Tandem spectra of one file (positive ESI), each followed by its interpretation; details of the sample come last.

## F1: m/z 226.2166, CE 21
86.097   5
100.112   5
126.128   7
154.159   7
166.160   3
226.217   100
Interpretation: Ion formula C14H28NO+; adduct and structure open. Elutes at 836 s.
Peaks:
86.097 = C5H12N+
100.112 = C6H14N+
126.128 = C8H16N+
154.159 = C10H20N+ loss of C4H8O
166.160 = C11H20N+ loss of C3H8O
226.217 = C14H28NO+ precursor

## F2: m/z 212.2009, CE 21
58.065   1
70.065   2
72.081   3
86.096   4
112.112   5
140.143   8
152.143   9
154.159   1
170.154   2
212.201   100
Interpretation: Ion formula C13H26NO+; adduct and structure open. Elutes at 830 s.
Peaks:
58.065 = C3H8N+
70.065 = C4H8N+
72.081 = C4H10N+
86.096 = C5H12N+
112.112 = C7H14N+
140.143 = C9H18N+ loss of C4H8O
152.143 = C10H18N+ loss of C3H8O
154.159 = C10H20N+ loss of C3H6O
170.154 = C10H20NO+ loss of C3H6
212.201 = C13H26NO+ precursor

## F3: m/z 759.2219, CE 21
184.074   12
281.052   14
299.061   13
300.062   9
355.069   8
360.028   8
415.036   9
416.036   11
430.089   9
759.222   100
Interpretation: No annotation. Elutes at 849 s.

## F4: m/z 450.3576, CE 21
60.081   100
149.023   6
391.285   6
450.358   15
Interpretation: Ion formula C27H48NO4+; adduct and structure open. Elutes at 832 s.
Peaks:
60.081 = C3H10N+
149.023 = C8H5O3+
391.285 = C24H39O4+ loss of C3H9N
450.358 = C27H48NO4+ precursor

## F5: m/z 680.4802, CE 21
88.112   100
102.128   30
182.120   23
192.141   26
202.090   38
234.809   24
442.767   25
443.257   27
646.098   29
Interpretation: Ion formula C42H67NO4P+; adduct and structure open. This ion alone may not settle the call. Elutes at 840 s.
Peaks:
443.257 = C26H38NO3P+•

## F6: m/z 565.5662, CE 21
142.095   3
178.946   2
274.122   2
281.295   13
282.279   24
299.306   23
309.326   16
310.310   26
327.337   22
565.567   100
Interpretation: Ion formula C36H73N2O2+; adduct and structure open. Elutes at 833 s.
Peaks:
281.295 = C18H37N2+
282.279 = C18H36NO+
299.306 = C18H39N2O+
309.326 = C20H41N2+
310.310 = C20H40NO+
327.337 = C20H43N2O+
565.567 = C36H73N2O2+ precursor

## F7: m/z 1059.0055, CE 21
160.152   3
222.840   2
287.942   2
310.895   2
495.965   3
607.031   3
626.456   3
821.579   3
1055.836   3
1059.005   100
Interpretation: Not annotated. Elutes at 852 s.

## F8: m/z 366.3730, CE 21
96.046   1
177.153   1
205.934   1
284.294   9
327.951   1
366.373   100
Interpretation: Ion formula C24H48NO+; adduct and structure open. Elutes at 840 s.
Peaks:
284.294 = C18H38NO+ loss of C6H10
366.373 = C24H48NO+ precursor

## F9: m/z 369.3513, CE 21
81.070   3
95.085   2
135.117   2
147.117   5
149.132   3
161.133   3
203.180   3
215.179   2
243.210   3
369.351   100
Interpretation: Ion formula C27H45+; adduct and structure open. Elutes at 841 s.
Peaks:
81.070 = C6H9+
95.085 = C7H11+
135.117 = C10H15+
147.117 = C11H15+
149.132 = C11H17+
161.133 = C12H17+
203.180 = C15H23+
215.179 = C16H23+
243.210 = C18H27+
369.351 = C27H45+ precursor
Possible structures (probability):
Cholesterol, CC(C)CCCC(C)C1CCC2C3CC=C4CC(O)CCC4(C)C3CCC12C as [M+H-H2O]+ 0.30
5-beta-cholestan-3-beta,6-beta-diol, CC(C)CCCC(C)C1CCC2C3CC(O)C4CC(O)CCC4(C)C3CCC12C as [M+H-2H2O]+ 0.05
5beta-cholestane-3alpha,7alpha-diol, CC(C)CCCC(C)C1CCC2C3C(O)CC4CC(O)CCC4(C)C3CCC12C as [M+H-2H2O]+ 0.04
CC(C)CCCC(C)C1CCC2C3CCC4CC(O)CC(O)C4(C)C3CCC12C as [M+H-2H2O]+ 0.04
15alpha-Hydroxycholestane, CC(C)CCCC(C)C1CC(O)C2C3CCC4CC(O)CCC4(C)C3CCC12C as [M+H-2H2O]+ 0.04
something else 0.53

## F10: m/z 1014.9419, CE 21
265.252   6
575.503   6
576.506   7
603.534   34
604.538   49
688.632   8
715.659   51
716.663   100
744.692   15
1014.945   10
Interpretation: [M+NH4]+ of TG 62:3, C65H120O6 (rule-based lipid annotation). Sum composition; the individual chains are not resolved. Elutes at 836 s.
Peaks:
265.252 = C18H33O+
575.503 = C37H67O4+
603.534 = C39H71O4+
715.659 = C47H87O4+
1014.945 = C65H124NO6+ precursor

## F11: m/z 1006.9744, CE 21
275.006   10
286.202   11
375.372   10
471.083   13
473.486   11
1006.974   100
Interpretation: No confident match or formula. Elutes at 850 s.

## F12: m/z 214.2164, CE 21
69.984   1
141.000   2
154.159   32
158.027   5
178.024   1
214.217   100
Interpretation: Ion C13H28NO+, likely [M+H]+ of C13H27NO; structure open. Elutes at 834 s.
Peaks:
154.159 = C10H20N+ loss of C3H8O
214.217 = C13H28NO+ precursor

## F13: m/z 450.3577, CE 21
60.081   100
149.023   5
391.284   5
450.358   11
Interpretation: Ion formula C27H48NO4+; adduct and structure open. Elutes at 841 s.
Peaks:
60.081 = C3H10N+
149.023 = C8H5O3+
391.284 = C24H39O4+ loss of C3H9N
450.358 = C27H48NO4+ precursor

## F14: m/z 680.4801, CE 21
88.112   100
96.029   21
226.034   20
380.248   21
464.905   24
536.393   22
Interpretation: Ion formula C42H67NO4P+; adduct and structure open. This ion alone may not settle the call. Elutes at 831 s.
Peaks:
380.248 = C22H37O3P+•

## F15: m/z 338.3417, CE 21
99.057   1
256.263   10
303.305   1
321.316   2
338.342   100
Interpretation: Ion formula C22H44NO+; adduct and structure open. Elutes at 851 s.
Peaks:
256.263 = C16H34NO+ loss of C6H10
303.305 = C22H39+ loss of H2O + NH3
321.316 = C22H41O+ loss of NH3
338.342 = C22H44NO+ precursor
Possible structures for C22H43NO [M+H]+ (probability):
N-cyclohexylhexadecanamide, CCCCCCCCCCCCCCCC(=O)NC1CCCCC1 0.14
something else 0.86

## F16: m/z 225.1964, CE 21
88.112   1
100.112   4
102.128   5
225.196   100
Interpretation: Best structure, with high confidence: Dicyclohexylurea, O=C(NC1CCCCC1)NC1CCCCC1 (C13H24N2O, [M+H]+). Elutes at 848 s.
Peaks:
88.112 = C5H14N+
100.112 = C6H14N+ (piece *NC1CCCCC1)
102.128 = C6H16N+
225.196 = C13H25N2O+ precursor
Possible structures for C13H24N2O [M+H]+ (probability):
Dicyclohexylurea, O=C(NC1CCCCC1)NC1CCCCC1 0.92
something else 0.08

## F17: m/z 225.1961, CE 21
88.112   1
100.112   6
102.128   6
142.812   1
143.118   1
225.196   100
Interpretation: Best structure, with high confidence: Dicyclohexylurea, O=C(NC1CCCCC1)NC1CCCCC1 (C13H24N2O, [M+H]+). Class: Organic carbonic acids and derivatives. Elutes at 830 s.
Peaks:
88.112 = C5H14N+
100.112 = C6H14N+ (piece *NC1CCCCC1)
102.128 = C6H16N+
143.118 = C7H15N2O+ (piece *NC(=O)NC1CCCCC1)
225.196 = C13H25N2O+ precursor
Possible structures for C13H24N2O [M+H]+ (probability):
Dicyclohexylurea, O=C(NC1CCCCC1)NC1CCCCC1 0.92
something else 0.08

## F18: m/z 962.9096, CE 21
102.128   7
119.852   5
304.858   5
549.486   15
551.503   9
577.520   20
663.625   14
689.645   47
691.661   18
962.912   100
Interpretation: Ion formula C61H120NO6+; adduct and structure open. Elutes at 834 s.
Peaks:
551.503 = C35H67O4+
577.520 = C37H69O4+
689.645 = C45H85O4+
691.661 = C45H87O4+
962.912 = C61H120NO6+ precursor

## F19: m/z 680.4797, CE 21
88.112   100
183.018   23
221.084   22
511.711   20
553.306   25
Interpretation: Ion formula C42H67NO4P+; adduct and structure open. This ion alone may not settle the call. Elutes at 842 s.
Peaks:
221.084 = C15H11NO+•

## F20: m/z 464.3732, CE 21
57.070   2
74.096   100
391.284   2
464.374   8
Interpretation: Tentative composition C28H50NO4+. Elutes at 835 s.
Peaks:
74.096 = C4H12N+
464.374 = C28H50NO4+ precursor

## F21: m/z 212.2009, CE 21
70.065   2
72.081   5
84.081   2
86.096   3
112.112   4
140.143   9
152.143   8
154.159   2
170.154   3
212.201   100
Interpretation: Ion formula C13H26NO+; adduct and structure open. Elutes at 848 s.
Peaks:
70.065 = C4H8N+
72.081 = C4H10N+
84.081 = C5H10N+
86.096 = C5H12N+
112.112 = C7H14N+
140.143 = C9H18N+ loss of C4H8O
152.143 = C10H18N+ loss of C3H8O
154.159 = C10H20N+ loss of C3H6O
170.154 = C10H20NO+ loss of C3H6
212.201 = C13H26NO+ precursor

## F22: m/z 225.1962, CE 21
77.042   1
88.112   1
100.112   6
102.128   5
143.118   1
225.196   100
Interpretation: Best structure, with high confidence: Dicyclohexylurea, O=C(NC1CCCCC1)NC1CCCCC1 (C13H24N2O, [M+H]+). Class: Organic carbonic acids and derivatives. Elutes at 839 s.
Peaks:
88.112 = C5H14N+
100.112 = C6H14N+ (piece *NC1CCCCC1)
102.128 = C6H16N+
143.118 = C7H15N2O+ (piece *NC(=O)NC1CCCCC1)
225.196 = C13H25N2O+ precursor
Possible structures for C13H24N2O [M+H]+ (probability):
Dicyclohexylurea, O=C(NC1CCCCC1)NC1CCCCC1 0.92
something else 0.08

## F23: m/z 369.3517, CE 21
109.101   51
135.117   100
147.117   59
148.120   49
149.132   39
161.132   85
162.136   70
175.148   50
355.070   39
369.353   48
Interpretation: Ion formula C27H45+; adduct and structure open. Elutes at 843 s.
Peaks:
109.101 = C8H13+
135.117 = C10H15+
147.117 = C11H15+
149.132 = C11H17+
161.132 = C12H17+
175.148 = C13H19+
369.353 = C27H45+ precursor

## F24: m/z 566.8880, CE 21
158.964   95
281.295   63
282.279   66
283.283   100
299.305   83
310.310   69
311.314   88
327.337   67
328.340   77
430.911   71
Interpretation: No annotation. Elutes at 832 s.

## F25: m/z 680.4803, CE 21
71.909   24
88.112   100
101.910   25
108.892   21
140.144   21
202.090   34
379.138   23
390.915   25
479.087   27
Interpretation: Ion formula C42H67NO4P+; adduct and structure open. This ion alone may not settle the call. Elutes at 852 s.

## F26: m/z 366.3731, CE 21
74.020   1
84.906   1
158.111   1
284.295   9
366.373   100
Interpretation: Ion formula C24H48NO+; adduct and structure open. Elutes at 849 s.
Peaks:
284.295 = C18H38NO+ loss of C6H10
366.373 = C24H48NO+ precursor
Possible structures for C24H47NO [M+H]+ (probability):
N-cyclohexyloctadecanamide, CCCCCCCCCCCCCCCCCC(=O)NC1CCCCC1 0.14
something else 0.86

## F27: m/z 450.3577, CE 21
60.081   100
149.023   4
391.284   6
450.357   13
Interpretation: Ion formula C27H48NO4+; adduct and structure open. Elutes at 849 s.
Peaks:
60.081 = C3H10N+
391.284 = C24H39O4+ loss of C3H9N
450.357 = C27H48NO4+ precursor

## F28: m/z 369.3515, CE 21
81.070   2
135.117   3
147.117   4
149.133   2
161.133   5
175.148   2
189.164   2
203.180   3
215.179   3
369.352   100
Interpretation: Ion formula C27H45+; adduct and structure open. Class: Steroids and steroid derivatives. Elutes at 832 s.
Peaks:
81.070 = C6H9+
135.117 = C10H15+
147.117 = C11H15+
149.133 = C11H17+
161.133 = C12H17+
175.148 = C13H19+
189.164 = C14H21+
203.180 = C15H23+
215.179 = C16H23+
369.352 = C27H45+ precursor

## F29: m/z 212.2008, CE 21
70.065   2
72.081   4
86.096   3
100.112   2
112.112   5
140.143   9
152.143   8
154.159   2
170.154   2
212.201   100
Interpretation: Ion formula C13H26NO+; adduct and structure open. Elutes at 839 s.
Peaks:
70.065 = C4H8N+
72.081 = C4H10N+
86.096 = C5H12N+
100.112 = C6H14N+
112.112 = C7H14N+
140.143 = C9H18N+ loss of C4H8O
152.143 = C10H18N+ loss of C3H8O
154.159 = C10H20N+ loss of C3H6O
170.154 = C10H20NO+ loss of C3H6
212.201 = C13H26NO+ precursor

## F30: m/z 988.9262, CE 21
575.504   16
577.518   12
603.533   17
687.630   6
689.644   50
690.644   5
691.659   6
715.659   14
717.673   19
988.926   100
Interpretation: Lipid: TG 60:2 (C63H118O6, [M+NH4]+). Elutes at 837 s.
Peaks:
575.504 = C37H67O4+
577.518 = C37H69O4+
603.533 = C39H71O4+
687.630 = C45H83O4+
689.644 = C45H85O4+
691.659 = C45H87O4+
715.659 = C47H87O4+
717.673 = C47H89O4+
988.926 = C63H122NO6+ precursor

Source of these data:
Sample origin: Homo sapiens; human cytomegalovirus
MS platform: Thermo Orbitrap Exploris 240
Method: positive mode, reversed phase C18
Material: cultured primary fibroblast cells
Strain: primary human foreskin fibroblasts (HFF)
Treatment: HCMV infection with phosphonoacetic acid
Dose: 100 ug/mL
Time: 72 hours post infection
Project: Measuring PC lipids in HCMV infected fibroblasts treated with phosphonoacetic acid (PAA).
